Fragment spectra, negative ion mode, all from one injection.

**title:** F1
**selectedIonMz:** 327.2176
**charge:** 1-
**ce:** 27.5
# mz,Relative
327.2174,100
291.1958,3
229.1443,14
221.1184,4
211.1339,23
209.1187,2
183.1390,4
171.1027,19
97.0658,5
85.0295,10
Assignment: C18H32O5, seen as [M-H]-: FA 18:2;O3. Compound class: fatty acid.
Assigned peaks: 327.2174 C18H31O5- precursor; 229.1443 C12H21O4- (C6H10O lost); 211.1339 C12H19O3-; 209.1187 C12H17O3-; 183.1390 C11H19O2-; 171.1027 C9H15O3-; 97.0658 C6H9O-; 85.0295 C4H5O2-

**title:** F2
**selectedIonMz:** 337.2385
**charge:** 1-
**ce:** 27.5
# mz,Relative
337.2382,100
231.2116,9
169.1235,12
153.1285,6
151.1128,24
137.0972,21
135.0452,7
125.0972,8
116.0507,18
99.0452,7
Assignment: Ion C20H33O4-, likely [M-H]- of C20H34O4; structure open. Confidence 0.99.
Assigned peaks: 337.2382 C20H33O4- precursor; 231.2116 C17H27-; 169.1235 C10H17O2-; 153.1285 C10H17O-; 151.1128 C10H15O-; 137.0972 C9H13O-; 135.0452 C8H7O2-; 125.0972 C8H13O-; 99.0452 C5H7O2-

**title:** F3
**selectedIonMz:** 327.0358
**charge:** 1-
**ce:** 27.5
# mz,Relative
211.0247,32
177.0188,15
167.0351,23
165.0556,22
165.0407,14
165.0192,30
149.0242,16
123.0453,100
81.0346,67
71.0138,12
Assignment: Ion C13H11O10-, likely [M-H]- of C13H12O10; structure open. Confidence 0.96.
Assigned peaks: 211.0247 C9H7O6-; 177.0188 C9H5O4-; 167.0351 C8H7O4-; 165.0556 C9H9O3-; 165.0192 C8H5O4-; 149.0242 C8H5O3-; 123.0453 C7H7O2-; 81.0346 C5H5O-; 71.0138 C3H3O2-

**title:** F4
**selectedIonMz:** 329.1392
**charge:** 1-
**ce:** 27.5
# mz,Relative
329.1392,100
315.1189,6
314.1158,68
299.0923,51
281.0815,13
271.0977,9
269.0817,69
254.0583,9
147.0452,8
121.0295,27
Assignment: Ion C19H21O5-, likely [M-H]- of C19H22O5; structure open. Confidence 1.00.
Candidates for C19H22O5 [M-H]-, with the chance of each: Fragransol B, COc1cc(C2Oc3c(OC)cc(CCO)cc3C2C)ccc1O: 0.16; other: 0.84
Assigned peaks: 329.1392 C19H21O5- precursor; 314.1158 C18H18O5-•; 299.0923 C17H15O5- (C2H6 lost); 271.0977 C16H15O4- (C3H6O lost); 269.0817 C16H13O4- (C3H8O lost); 254.0583 C15H10O4-•; 147.0452 C9H7O2-; 121.0295 C7H5O2-

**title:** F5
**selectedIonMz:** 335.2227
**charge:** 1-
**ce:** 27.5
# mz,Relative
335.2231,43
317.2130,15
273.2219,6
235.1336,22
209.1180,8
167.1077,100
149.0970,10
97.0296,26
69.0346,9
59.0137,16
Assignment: Ion formula C20H31O4-; adduct and structure open. Class: Fatty Acyls. Confidence 1.00.
Assigned peaks: 335.2231 C20H31O4- precursor; 317.2130 C20H29O3- (H2O lost); 235.1336 C14H19O3-; 209.1180 C12H17O3-; 167.1077 C10H15O2-; 149.0970 C10H13O-; 97.0296 C5H5O2-; 69.0346 C4H5O-; 59.0137 C2H3O2-

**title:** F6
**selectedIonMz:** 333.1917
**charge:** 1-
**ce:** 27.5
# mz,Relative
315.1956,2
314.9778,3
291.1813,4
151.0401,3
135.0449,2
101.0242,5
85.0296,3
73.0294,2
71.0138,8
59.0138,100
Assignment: Ion C16H29O7-, likely [M-H]- of C16H30O7; structure open. Class: Fatty Acyls. Confidence 0.94.
Assigned peaks: 101.0242 C4H5O3-; 71.0138 C3H3O2-; 59.0138 C2H3O2-

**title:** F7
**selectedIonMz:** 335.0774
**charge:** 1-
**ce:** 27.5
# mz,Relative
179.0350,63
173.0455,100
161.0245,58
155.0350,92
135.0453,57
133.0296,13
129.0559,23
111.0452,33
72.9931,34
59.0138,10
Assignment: Ion formula C16H15O8-; adduct and structure open. Confidence 1.00.
Assigned peaks: 179.0350 C9H7O4-; 173.0455 C7H9O5-; 161.0245 C9H5O3-; 155.0350 C7H7O4-; 135.0453 C8H7O2-; 133.0296 C8H5O2-; 129.0559 C6H9O3-; 111.0452 C6H7O2-; 72.9931 C2HO3-; 59.0138 C2H3O2-

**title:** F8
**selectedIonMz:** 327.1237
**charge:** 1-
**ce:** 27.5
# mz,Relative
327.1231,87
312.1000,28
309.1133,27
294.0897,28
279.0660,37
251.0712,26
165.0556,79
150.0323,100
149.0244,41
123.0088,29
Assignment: Ion C19H19O5-, likely [M-H]- of C19H20O5; structure open. Confidence 0.99.
Candidates for C19H20O5 [M-H]-, with the chance of each: COc1cc(C=CCC2OC2c2ccc(O)c(OC)c2)ccc1O (in silico): 0.19; other: 0.81
Assigned peaks: 327.1231 C19H19O5- precursor; 309.1133 C19H17O4- (H2O lost); 294.0897 C18H14O4-•; 279.0660 C17H11O4- (C2H8O lost); 251.0712 C16H11O3- (C3H8O2 lost); 165.0556 C9H9O3-; 150.0323 C8H6O3-•; 149.0244 C8H5O3-

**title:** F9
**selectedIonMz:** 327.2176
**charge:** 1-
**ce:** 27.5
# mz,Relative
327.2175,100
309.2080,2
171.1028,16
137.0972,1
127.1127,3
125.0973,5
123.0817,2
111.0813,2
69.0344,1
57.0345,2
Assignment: Ion C18H31O5-, likely [M-H]- of C18H32O5; structure open. Confidence 0.99.
Assigned peaks: 327.2175 C18H31O5- precursor; 309.2080 C18H29O4- (H2O lost); 171.1028 C9H15O3-; 137.0972 C9H13O-; 127.1127 C8H15O-; 125.0973 C8H13O-; 123.0817 C8H11O-; 111.0813 C7H11O-; 69.0344 C4H5O-; 57.0345 C3H5O-

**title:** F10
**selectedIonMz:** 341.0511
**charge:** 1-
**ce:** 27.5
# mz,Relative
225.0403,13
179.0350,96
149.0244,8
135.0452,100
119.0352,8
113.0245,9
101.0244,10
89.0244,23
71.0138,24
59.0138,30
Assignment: Ion C14H13O10-, likely [M-H]- of C14H14O10; structure open. Confidence 0.76.
Assigned peaks: 225.0403 C10H9O6-; 179.0350 C9H7O4-; 149.0244 C8H5O3-; 135.0452 C8H7O2-; 119.0352 C4H7O4-; 113.0245 C5H5O3-; 101.0244 C4H5O3-; 89.0244 C3H5O3-; 71.0138 C3H3O2-; 59.0138 C2H3O2-

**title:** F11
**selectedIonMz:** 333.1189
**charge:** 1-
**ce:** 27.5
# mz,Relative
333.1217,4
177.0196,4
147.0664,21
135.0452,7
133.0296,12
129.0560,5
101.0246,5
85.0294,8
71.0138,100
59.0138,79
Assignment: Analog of Hydroxytyrosol 1-O-glucoside (OCC1OC(OCCc2ccc(O)c(O)c2)C(O)C(O)C1O); mass difference +18.0106, +H2O. Ion formula C14H21O9-. Treat the relationship as a lead only. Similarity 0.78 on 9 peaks.
Assigned peaks: 333.1217 C14H21O9- precursor; 135.0452 C8H7O2-; 101.0246 C4H5O3-; 85.0294 C4H5O2-; 71.0138 C3H3O2-; 59.0138 C2H3O2-

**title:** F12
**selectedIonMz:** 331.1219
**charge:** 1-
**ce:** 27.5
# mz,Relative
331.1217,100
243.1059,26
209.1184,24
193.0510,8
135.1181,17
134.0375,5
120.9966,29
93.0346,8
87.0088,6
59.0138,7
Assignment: Ion C15H23O6S-, likely [M-H]- of C15H24O6S; structure open. Confidence 0.94.
Candidates for C15H24O6S [M-H]-, with the chance of each: Thiocladospolide H, CC1CCCCCCC(=O)CC(SCC(O)C(=O)O)C(=O)O1: 0.21; other: 0.79
Assigned peaks: 331.1217 C15H23O6S- precursor; 243.1059 C12H19O3S- (C3H4O3 lost); 209.1184 C12H17O3-; 193.0510 C10H9O4-; 135.1181 C10H15-; 134.0375 C8H6O2-•; 120.9966 C3H5O3S-; 93.0346 C6H5O-; 87.0088 C3H3O3-; 59.0138 C2H3O2-

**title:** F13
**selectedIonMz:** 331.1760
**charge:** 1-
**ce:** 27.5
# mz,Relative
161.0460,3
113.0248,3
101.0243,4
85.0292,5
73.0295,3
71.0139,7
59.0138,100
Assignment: Ion C16H27O7-, likely [M-H]- of C16H28O7; structure open. Confidence 0.97.
Assigned peaks: 85.0292 C4H5O2-; 71.0139 C3H3O2-; 59.0138 C2H3O2-

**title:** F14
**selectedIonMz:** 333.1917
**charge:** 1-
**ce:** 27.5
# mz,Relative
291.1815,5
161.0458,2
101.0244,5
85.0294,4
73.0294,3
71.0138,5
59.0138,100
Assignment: Ion formula C16H29O7-; adduct and structure open. Class: Fatty Acyls. Confidence 1.00.
Assigned peaks: 291.1815 C14H27O6- (C2H2O lost); 101.0244 C4H5O3-; 71.0138 C3H3O2-; 59.0138 C2H3O2-

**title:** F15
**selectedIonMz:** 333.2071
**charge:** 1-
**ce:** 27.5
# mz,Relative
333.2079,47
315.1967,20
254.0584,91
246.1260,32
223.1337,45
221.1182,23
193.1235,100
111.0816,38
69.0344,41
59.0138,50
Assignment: Ion formula C20H29O4-; adduct and structure open. Confidence 1.00.
Assigned peaks: 333.2079 C20H29O4- precursor; 315.1967 C20H27O3- (H2O lost); 246.1260 C15H18O3-•; 223.1337 C13H19O3-; 221.1182 C13H17O3-; 193.1235 C12H17O2-; 111.0816 C7H11O-; 69.0344 C4H5O-; 59.0138 C2H3O2-

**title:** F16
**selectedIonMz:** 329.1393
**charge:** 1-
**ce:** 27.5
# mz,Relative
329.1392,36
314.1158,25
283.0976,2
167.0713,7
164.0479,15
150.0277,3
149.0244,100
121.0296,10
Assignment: Ion C19H21O5-, likely [M-H]- of C19H22O5; structure open. Confidence 0.99.
Assigned peaks: 329.1392 C19H21O5- precursor; 314.1158 C18H18O5-•; 167.0713 C9H11O3-; 164.0479 C9H8O3-•; 149.0244 C8H5O3-; 121.0296 C7H5O2-

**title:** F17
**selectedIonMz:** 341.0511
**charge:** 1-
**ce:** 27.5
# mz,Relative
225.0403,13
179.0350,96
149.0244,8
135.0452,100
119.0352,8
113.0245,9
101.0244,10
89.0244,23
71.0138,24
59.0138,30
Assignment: Ion C14H13O10-, likely [M-H]- of C14H14O10; structure open. Confidence 0.76.
Assigned peaks: 225.0403 C10H9O6-; 179.0350 C9H7O4-; 149.0244 C8H5O3-; 135.0452 C8H7O2-; 119.0352 C4H7O4-; 113.0245 C5H5O3-; 101.0244 C4H5O3-; 89.0244 C3H5O3-; 71.0138 C3H3O2-; 59.0138 C2H3O2-

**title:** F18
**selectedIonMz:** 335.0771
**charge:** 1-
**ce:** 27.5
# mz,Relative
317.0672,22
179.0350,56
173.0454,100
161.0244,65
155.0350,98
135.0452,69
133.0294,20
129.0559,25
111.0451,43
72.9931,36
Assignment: Ion formula C16H15O8-; adduct and structure open. Confidence 1.00.
Assigned peaks: 317.0672 C16H13O7- (H2O lost); 179.0350 C9H7O4-; 173.0454 C7H9O5-; 161.0244 C9H5O3-; 155.0350 C7H7O4-; 135.0452 C8H7O2-; 133.0294 C8H5O2-; 129.0559 C6H9O3-; 111.0451 C6H7O2-; 72.9931 C2HO3-

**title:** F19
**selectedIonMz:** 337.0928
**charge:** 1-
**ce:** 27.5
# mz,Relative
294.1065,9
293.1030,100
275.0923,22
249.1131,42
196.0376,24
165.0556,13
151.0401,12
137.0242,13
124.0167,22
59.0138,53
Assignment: Ion C16H17O8-, likely [M-H]- of C16H18O8; structure open. Confidence 0.99.
Assigned peaks: 293.1030 C15H17O6- (CO2 lost); 275.0923 C15H15O5- (CH2O3 lost); 249.1131 C14H17O4- (C2O4 lost); 196.0376 C9H8O5-•; 165.0556 C9H9O3-; 151.0401 C8H7O3-; 137.0242 C7H5O3-; 124.0167 C6H4O3-•; 59.0138 C2H3O2-

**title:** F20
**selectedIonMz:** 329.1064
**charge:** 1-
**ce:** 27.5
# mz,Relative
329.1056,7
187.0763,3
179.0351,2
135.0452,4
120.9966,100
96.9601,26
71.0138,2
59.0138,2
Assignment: Ion C15H21O6S-, likely [M-H]- of C15H22O6S; structure open. Class: Macrolides and analogues. Confidence 0.97.
Assigned peaks: 329.1056 C15H21O6S- precursor; 120.9966 C3H5O3S-; 96.9601 HO4S-

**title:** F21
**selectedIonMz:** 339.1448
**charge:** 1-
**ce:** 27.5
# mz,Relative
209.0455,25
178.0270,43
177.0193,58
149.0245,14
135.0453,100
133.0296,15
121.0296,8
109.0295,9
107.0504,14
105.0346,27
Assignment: Ion C17H23O7-, likely [M-H]- of C17H24O7; structure open. Confidence 0.96.
Assigned peaks: 209.0455 C10H9O5-; 178.0270 C9H6O4-•; 177.0193 C9H5O4-; 149.0245 C8H5O3-; 135.0453 C8H7O2-; 133.0296 C8H5O2-; 121.0296 C7H5O2-; 109.0295 C6H5O2-; 107.0504 C7H7O-; 105.0346 C7H5O-

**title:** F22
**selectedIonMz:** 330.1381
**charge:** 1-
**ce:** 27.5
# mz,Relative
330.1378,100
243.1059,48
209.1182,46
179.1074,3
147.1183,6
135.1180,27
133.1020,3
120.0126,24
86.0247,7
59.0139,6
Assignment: Ion formula C15H24NO5S-; adduct and structure open. Class: Carboxylic acids and derivatives. Confidence 0.99.
Assigned peaks: 330.1378 C15H24NO5S- precursor; 243.1059 C12H19O3S- (C3H5NO2 lost); 209.1182 C12H17O3-; 179.1074 C11H15O2-; 147.1183 C11H15-; 135.1180 C10H15-; 133.1020 C10H13-; 120.0126 C3H6NO2S-; 86.0247 C3H4NO2-; 59.0139 C2H3O2-

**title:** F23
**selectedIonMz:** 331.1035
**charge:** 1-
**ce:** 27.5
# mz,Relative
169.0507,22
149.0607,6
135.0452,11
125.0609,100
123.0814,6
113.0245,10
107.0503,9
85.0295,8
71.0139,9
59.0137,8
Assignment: Ion C14H19O9-, likely [M-H]- of C14H20O9; structure open. Confidence 0.98.
Assigned peaks: 169.0507 C8H9O4-; 149.0607 C9H9O2-; 135.0452 C8H7O2-; 125.0609 C7H9O2-; 123.0814 C8H11O-; 113.0245 C5H5O3-; 107.0503 C7H7O-; 85.0295 C4H5O2-; 71.0139 C3H3O2-; 59.0137 C2H3O2-

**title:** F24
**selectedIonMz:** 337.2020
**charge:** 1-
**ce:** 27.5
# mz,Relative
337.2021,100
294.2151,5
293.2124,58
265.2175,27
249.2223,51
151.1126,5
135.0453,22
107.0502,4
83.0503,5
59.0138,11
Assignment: Ion C19H29O5-, likely [M-H]- of C19H30O5; structure open. Confidence 0.99.
Candidates for C19H30O5 [M-H]-, with the chance of each: CCCCCC1C(=O)OC2OC3(C)CCC4C(C)CCC1C24OO3: 0.19; CCCCCCCCCCCCC1=C(CCC(=O)O)C(=O)OC1=O (in silico): 0.03; other: 0.78
Assigned peaks: 337.2021 C19H29O5- precursor; 293.2124 C18H29O3- (CO2 lost); 265.2175 C17H29O2- (C2O3 lost); 249.2223 C17H29O- (C2O4 lost); 151.1126 C10H15O-; 135.0453 C8H7O2-; 107.0502 C7H7O-; 83.0503 C5H7O-; 59.0138 C2H3O2-

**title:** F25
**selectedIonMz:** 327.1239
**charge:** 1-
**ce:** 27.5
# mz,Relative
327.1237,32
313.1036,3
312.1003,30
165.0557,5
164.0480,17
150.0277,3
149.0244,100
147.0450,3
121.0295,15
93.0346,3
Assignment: Ion C19H19O5-, likely [M-H]- of C19H20O5; structure open. Confidence 0.99.
Assigned peaks: 327.1237 C19H19O5- precursor; 312.1003 C18H16O5-•; 165.0557 C9H9O3-; 164.0480 C9H8O3-•; 149.0244 C8H5O3-; 121.0295 C7H5O2-

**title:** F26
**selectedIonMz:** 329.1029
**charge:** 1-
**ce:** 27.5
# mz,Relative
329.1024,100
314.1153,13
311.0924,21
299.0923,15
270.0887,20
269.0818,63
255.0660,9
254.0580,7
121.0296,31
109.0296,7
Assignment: Ion formula C18H17O6-; adduct and structure open. Confidence 0.99.
Assigned peaks: 329.1024 C18H17O6- precursor; 311.0924 C18H15O5- (H2O lost); 299.0923 C17H15O5- (CH2O lost); 269.0818 C16H13O4- (C2H4O2 lost); 255.0660 C15H11O4- (C3H6O2 lost); 121.0296 C7H5O2-; 109.0296 C6H5O2-

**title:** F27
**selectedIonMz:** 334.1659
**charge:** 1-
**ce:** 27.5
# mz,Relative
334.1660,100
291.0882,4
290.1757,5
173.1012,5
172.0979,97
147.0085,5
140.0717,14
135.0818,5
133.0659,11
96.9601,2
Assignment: Ion C18H24NO5-, likely [M-H]- of C18H25NO5; structure open. Confidence 0.93.
Candidates for C18H25NO5 [M-H]-, with the chance of each: CC(C(=O)OC1C(O)C2CC(O)CC1N2C)C(O)c1ccccc1: 0.09; COC1CCC(NC(=O)C(O)c2cc(C)ccc2C)(C(=O)O)CC1: 0.06; other: 0.85
Assigned peaks: 334.1660 C18H24NO5- precursor; 172.0979 C8H14NO3-; 140.0717 C7H10NO2-; 135.0818 C9H11O-; 133.0659 C9H9O-

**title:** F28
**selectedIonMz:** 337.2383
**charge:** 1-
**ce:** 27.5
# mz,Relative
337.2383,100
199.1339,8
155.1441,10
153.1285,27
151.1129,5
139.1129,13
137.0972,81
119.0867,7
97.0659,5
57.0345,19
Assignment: Ion C20H33O4-, likely [M-H]- of C20H34O4; structure open. Confidence 0.99.
Candidates for C20H34O4 [M-H]-, with the chance of each: CC1CCC(C(C)C)C(OC2OC(=O)CC2C2(O)CCCCC2)C1: 0.33; CC1CCC(C(C)C)C(OC(=O)C2(C)CCC(C(=O)O)C2(C)C)C1 (in silico): 0.03; other: 0.64
Assigned peaks: 337.2383 C20H33O4- precursor; 199.1339 C11H19O3-; 155.1441 C10H19O-; 153.1285 C10H17O-; 151.1129 C10H15O-; 139.1129 C9H15O-; 137.0972 C9H13O-; 119.0867 C9H11-; 97.0659 C6H9O-; 57.0345 C3H5O-

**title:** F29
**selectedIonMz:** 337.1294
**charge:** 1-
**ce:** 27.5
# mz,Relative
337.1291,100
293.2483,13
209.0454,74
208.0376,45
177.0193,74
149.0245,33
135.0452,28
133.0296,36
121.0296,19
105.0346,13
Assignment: Ion C17H21O7-, likely [M-H]- of C17H22O7; structure open. Confidence 0.96.
Assigned peaks: 337.1291 C17H21O7- precursor; 209.0454 C10H9O5-; 208.0376 C10H8O5-•; 177.0193 C9H5O4-; 149.0245 C8H5O3-; 135.0452 C8H7O2-; 133.0296 C8H5O2-; 121.0296 C7H5O2-; 105.0346 C7H5O-

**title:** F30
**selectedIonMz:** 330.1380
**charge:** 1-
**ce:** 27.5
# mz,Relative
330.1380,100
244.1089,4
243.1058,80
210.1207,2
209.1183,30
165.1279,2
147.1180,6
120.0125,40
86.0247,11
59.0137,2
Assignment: Ion formula C15H24NO5S-; adduct and structure open. Class: Carboxylic acids and derivatives. Confidence 0.99.
Assigned peaks: 330.1380 C15H24NO5S- precursor; 243.1058 C12H19O3S- (C3H5NO2 lost); 209.1183 C12H17O3-; 147.1180 C11H15-; 120.0125 C3H6NO2S-; 86.0247 C3H4NO2-

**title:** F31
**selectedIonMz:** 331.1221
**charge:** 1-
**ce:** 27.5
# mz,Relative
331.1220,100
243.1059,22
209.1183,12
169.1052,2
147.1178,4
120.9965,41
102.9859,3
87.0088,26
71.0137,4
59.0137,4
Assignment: Ion formula C15H23O6S-; adduct and structure open. Confidence 1.00.
Assigned peaks: 331.1220 C15H23O6S- precursor; 243.1059 C12H19O3S- (C3H4O3 lost); 209.1183 C12H17O3-; 169.1052 C10H17S-; 147.1178 C11H15-; 120.9965 C3H5O3S-; 102.9859 C3H3O2S-; 87.0088 C3H3O3-; 71.0137 C3H3O2-; 59.0137 C2H3O2-

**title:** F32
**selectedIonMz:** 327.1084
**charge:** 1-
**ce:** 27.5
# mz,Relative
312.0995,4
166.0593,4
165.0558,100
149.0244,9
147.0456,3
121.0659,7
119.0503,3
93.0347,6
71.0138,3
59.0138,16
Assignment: Ion C15H19O8-, likely [M-H]- of C15H20O8; structure open. Confidence 0.97.
Assigned peaks: 165.0558 C9H9O3-; 149.0244 C8H5O3-; 121.0659 C8H9O-; 93.0347 C6H5O-; 59.0138 C2H3O2-

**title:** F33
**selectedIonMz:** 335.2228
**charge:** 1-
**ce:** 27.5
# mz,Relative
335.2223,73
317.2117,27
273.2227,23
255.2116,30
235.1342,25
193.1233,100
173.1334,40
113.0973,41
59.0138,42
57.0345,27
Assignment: Ion formula C20H31O4-; adduct and structure open. Class: Fatty Acyls. Confidence 1.00.
Assigned peaks: 335.2223 C20H31O4- precursor; 273.2227 C19H29O- (CH2O3 lost); 255.2116 C19H27- (CH4O4 lost); 235.1342 C14H19O3-; 193.1233 C12H17O2-; 173.1334 C13H17-; 113.0973 C7H13O-; 59.0138 C2H3O2-; 57.0345 C3H5O-

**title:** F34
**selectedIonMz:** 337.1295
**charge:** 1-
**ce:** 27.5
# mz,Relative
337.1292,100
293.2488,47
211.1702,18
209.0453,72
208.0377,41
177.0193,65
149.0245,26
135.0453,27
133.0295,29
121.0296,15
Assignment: Ion C17H21O7-, likely [M-H]- of C17H22O7; structure open. Confidence 0.96.
Assigned peaks: 337.1292 C17H21O7- precursor; 209.0453 C10H9O5-; 208.0377 C10H8O5-•; 177.0193 C9H5O4-; 149.0245 C8H5O3-; 135.0453 C8H7O2-; 133.0295 C8H5O2-; 121.0296 C7H5O2-

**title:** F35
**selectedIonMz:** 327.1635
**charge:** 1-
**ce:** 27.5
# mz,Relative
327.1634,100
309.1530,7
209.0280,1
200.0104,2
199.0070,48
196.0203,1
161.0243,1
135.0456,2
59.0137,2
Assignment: Ion C17H27O4S-, likely [M-H]- of C17H28O4S; structure open. Confidence 1.00.
Assigned peaks: 327.1634 C17H27O4S- precursor; 309.1530 C17H25O3S- (H2O lost); 199.0070 C8H7O4S-; 135.0456 C8H7O2-

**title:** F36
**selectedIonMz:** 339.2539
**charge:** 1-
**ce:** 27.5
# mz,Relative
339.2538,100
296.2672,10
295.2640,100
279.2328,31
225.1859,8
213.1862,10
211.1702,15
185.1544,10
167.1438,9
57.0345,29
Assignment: Ion formula C20H35O4-; adduct and structure open. Confidence 1.00.
Assigned peaks: 339.2538 C20H35O4- precursor; 295.2640 C19H35O2- (CO2 lost); 279.2328 C18H31O2- (C2H4O2 lost); 225.1859 C14H25O2-; 213.1862 C13H25O2-; 211.1702 C13H23O2-; 185.1544 C11H21O2-; 167.1438 C11H19O-; 57.0345 C3H5O-

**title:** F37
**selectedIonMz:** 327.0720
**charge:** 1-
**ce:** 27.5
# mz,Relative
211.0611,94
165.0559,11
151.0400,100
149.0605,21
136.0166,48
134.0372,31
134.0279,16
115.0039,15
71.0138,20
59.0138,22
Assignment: Ion C14H15O9-, likely [M-H]- of C14H16O9; structure open. Confidence 0.95.
Assigned peaks: 211.0611 C10H11O5-; 165.0559 C9H9O3-; 151.0400 C8H7O3-; 149.0605 C9H9O2-; 136.0166 C7H4O3-•; 134.0372 C8H6O2-•; 115.0039 C4H3O4-; 71.0138 C3H3O2-; 59.0138 C2H3O2-

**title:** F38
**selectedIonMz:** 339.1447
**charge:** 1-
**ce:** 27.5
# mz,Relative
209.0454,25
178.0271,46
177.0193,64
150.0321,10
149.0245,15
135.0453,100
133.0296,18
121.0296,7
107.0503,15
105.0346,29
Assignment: Ion C17H23O7-, likely [M-H]- of C17H24O7; structure open. Confidence 0.96.
Assigned peaks: 209.0454 C10H9O5-; 178.0271 C9H6O4-•; 177.0193 C9H5O4-; 150.0321 C8H6O3-•; 149.0245 C8H5O3-; 135.0453 C8H7O2-; 133.0296 C8H5O2-; 121.0296 C7H5O2-; 107.0503 C7H7O-; 105.0346 C7H5O-

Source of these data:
Species named by the depositors: Adiantum capillus-veneris
Instrument: Q Exactive
Data set: Reference metabolome of Adiantum capillus-veneris, several tissues, redundant spectra removed
